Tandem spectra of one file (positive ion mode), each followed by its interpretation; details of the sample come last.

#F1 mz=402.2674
strong (>30%): 166.0530 [C5H12NO3S+] 338.2689 [C20H36NO3+ (loss of CH4OS)]
medium (5-30%): 74.0234 [C2H4NO2+] 102.0546 [C4H8NO2+] 120.0808 [C8H10N+] 168.1012 [C9H14NO2+] 264.2313 [C17H30NO+] 292.2636 [C19H34NO+] 402.2665 [C21H40NO4S+ precursor]
weak (<5%): 86.0966 [C5H12N+]
Result: Ion C21H40NO4S+, likely [M+H]+ of C21H39NO4S; structure open. Class: Carboxylic acids and derivatives. It comes off at 12.6 min.

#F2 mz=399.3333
strong (>30%): 399.3318 [C21H43N4O3+ precursor]
medium (5-30%): 70.0651 [C4H8N+] 112.0867 [C5H10N3+] 116.0704 [C5H10NO2+] 130.0970 [C5H12N3O+] 158.0921 [C6H12N3O2+] 175.1188 [C6H15N4O2+]
weak (<5%): 72.0812 [C4H10N+] 86.0965 [C5H12N+] 95.0854 [C7H11+] 100.0392 [C4H6NO2+] 185.1292 [C9H17N2O2+] 242.2472 [C15H32NO+] 285.1439 329.3141 340.2834 382.3065 [C21H40N3O3+ (loss of NH3)]
Result: Ion C21H43N4O3+, likely [M+H]+ of C21H42N4O3; structure open. Class: Carboxylic acids and derivatives. It comes off at 12.0 min.

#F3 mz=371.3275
strong (>30%): 84.0809 [C5H10N+] 371.3269 [C21H43N2O3+ precursor]
medium (5-30%): 86.0968 [C5H12N+] 130.0866 [C6H12NO2+]
weak (<5%): 100.0389 [C4H6NO2+]
Result: Ion formula C21H43N2O3+; adduct and structure open. It comes off at 12.0 min.

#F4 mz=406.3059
strong (>30%): 110.0711 [C5H8N3+] 156.0763 [C6H10N3O2+] 406.3055
medium (5-30%): 84.0812 [C5H10N+] 86.0965 [C5H12N+] 100.0393 [C4H6NO2+] 168.1014 [C9H14NO2+] 185.1282 [C9H17N2O2+] 201.1234 [C9H17N2O3+] 285.1436 329.3160
weak (<5%): 83.0603 [C4H7N2+] 95.0609 [C5H7N2+]
Result: Ion C23H40N3O3+, likely [M+H]+ of C23H39N3O3; structure open. Class: Carboxylic acids and derivatives. It comes off at 12.3 min.
Candidates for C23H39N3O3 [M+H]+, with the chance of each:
  CCCCCCC=CCCCCCCCCC(=O)NC(Cc1ncc[nH]1)C(=O)O: 0.17
  other: 0.83

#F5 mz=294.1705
strong (>30%): 234.1485 [C14H20NO2+ (loss of C2H4O2)]
medium (5-30%): 191.0934 [C11H13NO2+•] 294.1697 [C16H24NO4+ precursor]
Result: Ion formula C16H24NO4+; adduct and structure open. It comes off at 11.6 min.

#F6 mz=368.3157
strong (>30%): 130.0858 [C6H12NO2+]
medium (5-30%): 84.0807 [C5H10N+] 88.0392 [C3H6NO2+] 322.3096 [C21H40NO+ (loss of CH2O2)] 368.3150 [C22H42NO3+ precursor]
Result: Ion C22H42NO3+, likely [M+H]+ of C22H41NO3; structure open. Class: Carboxylic acids and derivatives. It comes off at 12.5 min.

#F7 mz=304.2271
strong (>30%): 109.0645 [C7H9O+] 165.1270 [C11H17O+]
medium (5-30%): 81.0693 [C6H9+] 95.0491 [C6H7O+] 107.0852 [C8H11+] 120.0802 [C8H10N+] 146.0961 [C10H12N+] 251.1637 304.2268 [C19H30NO2+ precursor]
weak (<5%): 123.0801 [C8H11O+] 248.1644 [C15H22NO2+ (loss of C4H8)]
Result: Tentative composition C19H30NO2+. This ion alone may not settle the call. It comes off at 12.6 min.

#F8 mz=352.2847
strong (>30%): 128.0701 [C6H10NO2+]
medium (5-30%): 82.0652 [C5H8N+] 352.2846 [C21H38NO3+ precursor]
Result: Ion formula C21H38NO3+; adduct and structure open. Class: Pyrrolidines. It comes off at 11.4 min.
Candidates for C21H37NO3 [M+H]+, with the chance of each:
  CCCCCCCCCC(C)CCCC(=O)C1=C(O)C(C)N(C)C1=O: 0.06
  CC(C)CCCCCCCCCCCC(=O)C1=C(O)C(C)N(C)C1=O: 0.04
  CCC(C)CCCCCCCCCCC(=O)C1=C(O)C(C)N(C)C1=O: 0.04
  other: 0.86

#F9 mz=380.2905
strong (>30%): 84.0808 [C5H10N+] 110.0713 [C5H8N3+] 156.0765 [C6H10N3O2+] 380.2907 [C21H38N3O3+ precursor]
medium (5-30%): 95.0608 [C5H7N2+] 130.0862 [C6H12NO2+]
weak (<5%): 83.0606 [C4H7N2+]
Result: Ion C21H38N3O3+, likely [M+H]+ of C21H37N3O3; structure open. Class: Carboxylic acids and derivatives. It comes off at 11.7 min.

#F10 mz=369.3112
strong (>30%): 84.0808 [C5H10N+] 100.0756 [C5H10NO+] 130.0861 [C6H12NO2+] 369.3105 [C21H41N2O3+ precursor]
medium (5-30%): 85.0844 98.0604 [C5H8NO+] 110.0713 144.0656 [C6H10NO3+]
weak (<5%): 72.0445 [C3H6NO+] 137.0461
Result: Ion C21H41N2O3+, likely [M+H]+ of C21H40N2O3; structure open. It comes off at 11.0 min.

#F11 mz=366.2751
strong (>30%): 110.0711 [C5H8N3+] 156.0764 [C6H10N3O2+] 366.2744 [C20H36N3O3+ precursor]
medium (5-30%): 84.0807 [C5H10N+]
weak (<5%): 95.0603 [C5H7N2+]
Result: Ion C20H36N3O3+, likely [M+H]+ of C20H35N3O3; structure open. Class: Carboxylic acids and derivatives. It comes off at 11.1 min.
Candidates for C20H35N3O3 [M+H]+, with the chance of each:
  C14:0 N-Acyl Histidine, CCCCCCCCCCCCCC(=O)NC(Cc1cnc[nH]1)C(=O)O: 0.14
  other: 0.86

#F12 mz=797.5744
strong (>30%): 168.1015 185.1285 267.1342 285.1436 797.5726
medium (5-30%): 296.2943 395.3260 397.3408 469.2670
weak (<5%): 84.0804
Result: No annotation. It comes off at 12.2 min.

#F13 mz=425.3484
strong (>30%): 116.0703 [C5H10NO2+] 158.0920 [C6H12N3O2+] 425.3472 [C23H45N4O3+ precursor]
medium (5-30%): 70.0650 [C4H8N+] 112.0865 [C5H10N3+] 130.0972 [C5H12N3O+] 175.1187 [C6H15N4O2+] 366.2993 [C22H40NO3+ (loss of CH5N3)]
weak (<5%): 72.0807 [C4H10N+] 83.0852 [C6H11+] 93.0700 [C7H9+] 95.0856 [C7H11+] 97.1008 [C7H13+] 109.1011 [C8H13+] 121.1009 [C9H13+] 135.1163 [C10H15+] 141.0661 [C6H9N2O2+]
Result: Ion C23H45N4O3+, likely [M+H]+ of C23H44N4O3; structure open. Class: Carboxylic acids and derivatives. It comes off at 12.4 min.

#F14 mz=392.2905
strong (>30%): 110.0713 [C5H8N3+] 156.0765 [C6H10N3O2+] 392.2903 [C22H38N3O3+ precursor]
medium (5-30%): 111.0739
weak (<5%): 83.0605 [C4H7N2+] 93.0448 [C5H5N2+] 95.0604 [C5H7N2+]
Result: Ion C22H38N3O3+, likely [M+H]+ of C22H37N3O3; structure open. Class: Carboxylic acids and derivatives. It comes off at 11.5 min.

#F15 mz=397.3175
strong (>30%): 397.3164 [C21H41N4O3+ precursor]
medium (5-30%): 70.0651 [C4H8N+] 83.0856 [C6H11+] 112.0866 [C5H10N3+] 116.0702 [C5H10NO2+] 130.0972 [C5H12N3O+] 158.0921 [C6H12N3O2+] 175.1184 [C6H15N4O2+]
weak (<5%): 72.0811 [C4H10N+] 86.0967 [C5H12N+] 97.0755 [C5H9N2+] 100.0396 [C4H6NO2+] 109.1010 [C8H13+] 121.1012 [C9H13+] 231.1705 [C11H23N2O3+] 338.2681 [C20H36NO3+ (loss of CH5N3)]
Result: Ion C21H41N4O3+, likely [M+H]+ of C21H40N4O3; structure open. It comes off at 11.4 min.

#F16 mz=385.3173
strong (>30%): 84.0805 [C5H10N+] 86.0962 [C5H12N+] 100.0391 [C4H6NO2+] 168.1012 [C9H14NO2+] 385.3163 [C20H41N4O3+ precursor]
medium (5-30%): 70.0651 [C4H8N+] 95.0856 [C7H11+] 112.0866 [C5H10N3+] 116.0702 [C5H10NO2+] 130.0878 158.0921 [C6H12N3O2+] 175.1184 [C6H15N4O2+] 203.1384 [C9H19N2O3+] 282.2790 [C18H36NO+] 285.1436 326.2696 [C19H36NO3+ (loss of CH5N3)] 381.3106 383.3254
weak (<5%): 71.0852 [C5H11+] 81.0696 [C6H9+] 109.1010 [C8H13+] 375.2786
Result: Ion C20H41N4O3+, likely [M+H]+ of C20H40N4O3; structure open. Class: Carboxylic acids and derivatives. It comes off at 11.5 min.
Candidates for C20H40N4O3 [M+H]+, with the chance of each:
  C14:0 N-Acyl Arginine, CCCCCCCCCCCCCC(=O)NC(CCCN=C(N)N)C(=O)O: 0.27
  other: 0.73

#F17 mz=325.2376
strong (>30%): 289.2159 [C19H29O2+ (loss of 2 H2O)] 307.2263 [C19H31O3+ (loss of H2O)]
medium (5-30%): 81.0700 [C6H9+] 93.0692 [C7H9+] 95.0854 [C7H11+] 99.0803 [C6H11O+] 106.0495 109.0649 [C7H9O+] 121.1010 [C9H13+] 165.1267 [C11H17O+] 261.2216 [C18H29O+ (loss of CH2O2 + H2O)]
weak (<5%): 69.0698 [C5H9+]
Result: Ion C19H33O4+, likely [M+H]+ of C19H32O4; structure open. It comes off at 12.3 min.

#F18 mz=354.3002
strong (>30%): 130.0861 [C6H12NO2+]
medium (5-30%): 84.0808 [C5H10N+] 88.0393 [C3H6NO2+] 308.2940 [C20H38NO+ (loss of CH2O2)] 354.2995 [C21H40NO3+ precursor]
weak (<5%): 100.1121 [C6H14N+]
Result: Ion C21H40NO3+, likely [M+H]+ of C21H39NO3; structure open. It comes off at 11.8 min.

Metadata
Source: Pseudoalteromonas
Instrument: impact II
Strain: Cnat-2-18
Medium: agar
Extract: Wet
Project: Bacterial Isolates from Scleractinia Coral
